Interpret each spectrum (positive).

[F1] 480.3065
strong (>30%): 339.2890 [C21H39O3+]
medium (5-30%): 55.0547 [C4H7+] 56.0112 62.0604 [C2H8NO+] 67.0546 [C5H7+] 69.0699 [C5H9+] 83.0858 [C6H11+] 95.0857 [C7H11+] 107.0856 [C8H11+] 119.9711 155.0085 308.2963 340.2928 412.6974 414.1817 445.1553
Interpretation: LPE 18:1, C23H46NO7P, [M+H]+; lysophosphatidylethanolamine by its class-specific fragments. It comes off at 381 s.

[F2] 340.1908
strong (>30%): 269.1169 [C17H17O3+ (loss of C4H9N)] 323.1634 [C21H23O3+ (loss of NH3)] 340.1901 [C21H26NO3+ precursor]
medium (5-30%): 95.0854 [C7H11+] 107.0856 [C8H11+] 109.1015 [C8H13+] 119.1274 123.0417 190.9880 267.0996 281.1159 291.1370 [C20H19O2+ (loss of CH7NO)]
Interpretation: Composition C21H26NO3+; not identified further. It comes off at 257 s.

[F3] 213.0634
strong (>30%): 119.0491 [C8H7O+ (loss of C2H3N2NaO)] 213.0636 [C10H10N2NaO2+ precursor]
medium (5-30%): 84.9597 91.0540 [C7H7+]
weak (<5%): 54.0386 56.9654 67.0844 97.0649 [C6H9O+] 107.0858 121.1010 131.9994
Interpretation: Composition C10H10N2NaO2+; not identified further. This ion alone may not settle the call. It comes off at 170 s.

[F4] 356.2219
strong (>30%): 356.2216 [C22H30NO3+ precursor]
medium (5-30%): 98.0964 [C6H12N+] 107.0494 [C7H7O+] 121.0647 [C8H9O+] 293.1529 [C20H21O2+ (loss of C2H9NO)] 324.1969
weak (<5%): 74.0602 [C3H8NO+] 90.0303 123.0423 146.0412 209.0779 286.9287 295.2141 308.1613
Interpretation: Composition C22H30NO3+; not identified further. It comes off at 250 s.

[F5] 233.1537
strong (>30%): 159.1172 [C12H15+ (loss of C3H6O2)] 173.1324 [C13H17+ (loss of C2H4O2)] 215.1434 [C15H19O+ (loss of H2O)] 233.1537 [C15H21O2+ precursor]
medium (5-30%): 107.0855 [C8H11+] 125.9105 145.1012 [C11H13+ (loss of C4H8O2)] 172.1694 187.1478 [C14H19+ (loss of CH2O2)]
Interpretation: Composition C15H21O2+; not identified further. It comes off at 201 s.

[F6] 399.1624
strong (>30%): 399.1608 [C17H28NaO9+ precursor]
medium (5-30%): 123.0419 [C5H8NaO2+] 127.0368 [C4H8NaO3+] 195.0631 [C8H12NaO4+] 199.7665 209.0784 [C9H14NaO4+] 213.0730 [C8H14NaO5+] 227.0884 [C9H16NaO5+] 281.0986 [C12H18NaO6+] 295.1162 313.1249 [C13H22NaO7+ (loss of C4H6O2)] 381.2626
weak (<5%): 53.9355 56.0266 97.9253 101.8543
Interpretation: C17H28NaO9+; most likely C17H28O9 as [M+Na]+. No structure assigned. Class: Carboxylic acids and derivatives. It comes off at 243 s.
Ranked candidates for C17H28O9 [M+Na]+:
- COC(=O)CC(C)OC(=O)CC(C)OC(=O)CC(C)OC(=O)CC(C)O (in silico) (20%)
- other (80%)

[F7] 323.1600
strong (>30%): 136.0755 [C8H10NO+] 154.0861 [C8H12NO2+] 164.0705 [C9H10NO2+] 182.0806 [C9H12NO3+]
medium (5-30%): 142.0863 [C7H12NO2+] 155.0900 265.1023
weak (<5%): 50.9507 124.0750 [C7H10NO+] 141.1334 152.0705 [C8H10NO2+] 204.9014 215.1191 295.3135
Interpretation: Composition C16H23N2O5+; not identified further. It comes off at 136 s.

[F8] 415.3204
strong (>30%): 253.1953 [C19H25+] 271.2055 [C19H27O+]
medium (5-30%): 69.0703 [C5H9+] 95.0855 [C7H11+] 97.0650 107.0856 [C8H11+] 109.1011 [C8H13+] 119.0855 121.1012 [C9H13+] 123.0417 133.1013 [C10H13+] 137.0574 145.1012 [C11H13+] 147.1167 [C11H15+] 151.1117 157.1016 [C12H13+] 159.1168 [C12H15+] 171.1166 [C13H15+] 175.1113 [C12H15O+] 197.1328 [C15H17+] 272.2091 415.3179 [C27H43O3+ precursor]
weak (<5%): 73.0651 81.0701 115.0754 131.0849 143.0861 197.0782 223.2442 254.1989 264.8401 283.2413
Interpretation: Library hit: diosgenin; C27H42O3; [M+H]+; CC1CCC2(OC1)OC1CC3C4CC=C5CC(O)CCC5(C)C4CCC3(C)C1C2C. Belongs to Lipids and lipid-like molecules / Prenol lipids. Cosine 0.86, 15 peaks. It comes off at 490 s.

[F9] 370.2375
strong (>30%): 121.0648 [C8H9O+] 370.2375 [C23H32NO3+ precursor]
medium (5-30%): 74.0602 [C3H8NO+] 98.0964 [C6H12N+] 135.0803 [C9H11O+] 307.1695 [C21H23O2+ (loss of C2H9NO)] 338.2104 [C22H28NO2+ (loss of CH4O)]
weak (<5%): 50.9425 70.0654 [C4H8N+] 123.0419 124.0856 137.0593 [C8H9O2+] 176.0023 199.1124 [C14H15O+] 210.1496 [C12H20NO2+] 214.1156 264.9782 285.1486 [C18H21O3+ (loss of C5H11N)] 295.1692 [C20H23O2+ (loss of C3H9NO)]
Interpretation: C23H32NO3+; most likely C23H31NO3 as [M+H]+. No structure assigned. It comes off at 296 s.

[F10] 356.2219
strong (>30%): 121.0647 [C8H9O+] 356.2220 [C22H30NO3+ precursor]
medium (5-30%): 84.0809 [C5H10N+] 135.0804 [C9H11O+] 199.1118 [C14H15O+] 285.1483 [C18H21O3+ (loss of C4H9N)] 307.1683 [C21H23O2+ (loss of CH7NO)] 324.1956 [C21H26NO2+ (loss of CH4O)]
weak (<5%): 122.0681 123.0414
Interpretation: Composition C22H30NO3+; not identified further. It comes off at 290 s.

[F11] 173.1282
strong (>30%): 113.0709 [C5H9N2O+ (loss of C3H8O)] 155.1179 [C8H15N2O+ (loss of H2O)] 173.1284 [C8H17N2O2+ precursor]
medium (5-30%): 101.0710 [C4H9N2O+ (loss of C4H8O)] 122.0193 132.0039 148.9775 149.9403 150.0134 154.9416
weak (<5%): 55.0547 56.9652 63.0862 67.0815 69.1003 93.0756 114.0747 128.1157 153.9940
Interpretation: C8H17N2O2+; most likely C8H16N2O2 as [M+H]+. No structure assigned. It comes off at 52 s.
Ranked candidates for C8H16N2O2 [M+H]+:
- 1-(3-hydroxybutyl)-1,3-diazinan-2-one, CC(O)CCN1CCCNC1=O (21%)
- other (79%)

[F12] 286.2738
strong (>30%): 62.0605 [C2H8NO+]
medium (5-30%): 57.0704 [C4H9+] 71.0857 [C5H11+] 83.0857 [C6H11+] 85.1015 [C6H13+] 101.0775 152.8333 177.8542 269.2478 [C17H33O2+ (loss of NH3)] 286.2750 [C17H36NO2+ precursor]
Interpretation: [M+H]+, C17H35NO2, CCCCCCCCCCCCCCC(=O)NCCO, Pentadecanoyl Ethanolamide [level 2] The spectrum does not place double bonds or branches. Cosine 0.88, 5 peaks. It comes off at 403 s.

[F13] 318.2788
strong (>30%): 300.2685 [C21H34N+ (loss of H2O)] 318.2790 [C21H36NO+ precursor]
medium (5-30%): 301.2726
weak (<5%): 55.0545 69.0701 82.0653 83.0858 91.0542 [C7H7+] 134.0963 157.1223 164.1064 170.1899 [C11H24N+] 222.8798 226.2157 [C14H28NO+ (loss of C7H8)]
Interpretation: Composition C21H36NO+; not identified further. Class: Organonitrogen compounds. It comes off at 321 s.

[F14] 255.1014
strong (>30%): 209.0962 [C15H13O+ (loss of CH2O2)] 213.0908 [C14H13O2+ (loss of C2H2O)] 225.0911 [C15H13O2+ (loss of CH2O)]
medium (5-30%): 167.0854 [C13H11+ (loss of C3H4O3)] 181.1011 [C14H13+ (loss of C2H2O3)] 183.0802 [C13H11O+ (loss of C3H4O2)] 185.0963 [C13H13O+ (loss of C3H2O2)] 191.0856 [C15H11+ (loss of CH2O2 + H2O)] 194.0729 226.0947 255.1010 [C16H15O3+ precursor]
weak (<5%): 66.0656 117.0704 120.1344 181.0651 [C13H9O+ (loss of C3H6O2)] 214.0930 250.9383
Interpretation: C16H15O3+; most likely C16H14O3 as [M+H]+. No structure assigned. It comes off at 199 s.

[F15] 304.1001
strong (>30%): 304.0992 [C10H19NNaO8+ precursor]
medium (5-30%): 50.9761 65.0982 70.0655 [C4H8N+] 84.0809 [C5H10N+] 242.1000 [C9H17NNaO5+ (loss of CH2O3)] 286.0899 [C10H17NNaO7+ (loss of H2O)]
Interpretation: C10H19NNaO8+; most likely C10H19NO8 as [M+Na]+. No structure assigned. This ion alone may not settle the call. It comes off at 20 s.

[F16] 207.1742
strong (>30%): 95.0856 [C7H11+] 109.1012 [C8H13+ (loss of C6H10O)] 133.1012 [C10H13+ (loss of C4H10O)] 189.1636 [C14H21+ (loss of H2O)] 207.1742 [C14H23O+ precursor]
medium (5-30%): 57.0339 [C3H5O+] 57.0704 [C4H9+] 67.0546 [C5H7+] 69.0702 [C5H9+] 71.0495 [C4H7O+] 79.0545 [C6H7+] 81.0700 [C6H9+] 84.9596 85.0650 [C5H9O+] 91.0544 [C7H7+] 93.0699 [C7H9+] 105.0698 [C8H9+] 107.0854 [C8H11+] 109.0649 [C7H9O+ (loss of C7H14)] 111.0809 [C7H11O+ (loss of C7H12)] 119.0854 [C9H11+ (loss of C5H12O)] 121.1012 [C9H13+ (loss of C5H10O)] 123.1167 [C9H15+ (loss of C5H8O)] 135.1168 [C10H15+ (loss of C4H8O)] 147.1167 [C11H15+ (loss of C3H8O)] 149.0592 149.1328 [C11H17+ (loss of C3H6O)] 161.1326 [C12H17+ (loss of C2H6O)] 163.1478 [C12H19+ (loss of C2H4O)] 164.0460 179.0705 190.1659
weak (<5%): 95.0488 [C6H7O+] 137.0968 [C9H13O+ (loss of C5H10)] 147.0434 161.0960
Interpretation: Composition C14H23O+; not identified further. It comes off at 233 s.

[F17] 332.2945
strong (>30%): 105.0699 [C8H9+] 122.0964 [C8H12N+] 332.2948 [C22H38NO+ precursor]
medium (5-30%): 68.0952 85.1012 [C6H13+]
weak (<5%): 57.0704 [C4H9+] 61.0046 114.8776 167.1386 211.0681
Interpretation: C22H38NO+; most likely C22H37NO as [M+H]+. No structure assigned. Class: Fatty Acyls. It comes off at 482 s.
Ranked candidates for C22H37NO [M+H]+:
- phenylethylamide 331, CCCCCCCCCCCCCC(=O)NCCc1ccccc1 (30%)
- other (70%)

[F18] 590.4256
strong (>30%): 71.0858 [C5H11+] 89.0597 133.0860
medium (5-30%): 57.0704 [C4H9+] 85.1013 [C6H13+] 87.0441 [C4H7O2+] 121.0647 [C8H9O+] 131.0703 [C6H11O3+] 147.0804 [C10H11O+] 165.0908 [C10H13O2+] 177.1119 209.1185 247.2061 [C17H27O+] 291.2319 [C19H31O2+]
weak (<5%): 90.9046 126.9007 158.8651 166.0945 193.9185 255.1595 [C14H23O4+] 423.3663 448.7075
Interpretation: C31H60NO9+; most likely C31H56O9 as [M+NH4]+. No structure assigned. Class: Phenol ethers. It comes off at 407 s.
Ranked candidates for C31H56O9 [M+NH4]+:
- CCCCCCCCCc1ccc(OCCOCCOCCOCCOCCOCCOCCOCCO)cc1 (42%)
- CCCCCCC(C)(C)c1ccc(OCCOCCOCCOCCOCCOCCOCCOCCO)cc1 (7%)
- CCC(C)CCC(CC)c1ccc(OCCOCCOCCOCCOCCOCCOCCOCCO)cc1 (3%)
- other (48%)

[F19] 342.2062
strong (>30%): 342.2065 [C21H28NO3+ precursor]
medium (5-30%): 84.0809 [C5H10N+] 107.0489 [C7H7O+] 121.0649 [C8H9O+] 165.0912 [C10H13O2+] 187.1114 [C13H15O+] 199.1111 [C14H15O+] 244.1542 271.1325 [C17H19O3+ (loss of C4H9N)] 293.1529 [C20H21O2+ (loss of CH7NO)] 310.1784
weak (<5%): 69.0706 [C5H9+] 81.0698 [C6H9+] 123.0417 137.0566 259.1316 294.0705 294.1563 319.6707
Interpretation: Composition C21H28NO3+; not identified further. It comes off at 247 s.

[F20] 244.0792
strong (>30%): 244.0791 [C8H15NNaO6+ precursor]
medium (5-30%): 203.0525 [C6H12NaO6+ (loss of C2H3N)] 226.0685 [C8H13NNaO5+ (loss of H2O)]
weak (<5%): 60.0561 70.0653 [C4H8N+] 80.9478 84.0441 84.0810 [C5H10N+] 112.8957 124.0370 [C4H7NNaO2+] 128.0706 [C6H10NO2+] 143.0205 143.0314 [C4H8NaO4+] 148.0376 164.1456 186.9118 190.9884
Interpretation: C8H15NNaO6+; most likely C8H15NO6 as [M+Na]+. No structure assigned. Class: Organooxygen compounds. It comes off at 18 s.
Ranked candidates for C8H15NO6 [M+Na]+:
- N-Acetyl-D-Mannosamine, CC(=O)NC(C=O)C(O)C(O)C(O)CO (15%)
- N-acetylglucosamine, CC(=O)NC1C(O)OC(CO)C(O)C1O (6%)
- other (79%)

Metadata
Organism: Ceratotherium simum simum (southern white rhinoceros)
Instrument: Q Exactive
This injection: extract: methanol-water (1:1); health: healthy; sex: male; method: C18 reverse phase, positive ESI, Q Exactive; material: feces
Project: SD Zoo - Rhino fecal samples 2019
Keywords: Rhino, fecal
Repository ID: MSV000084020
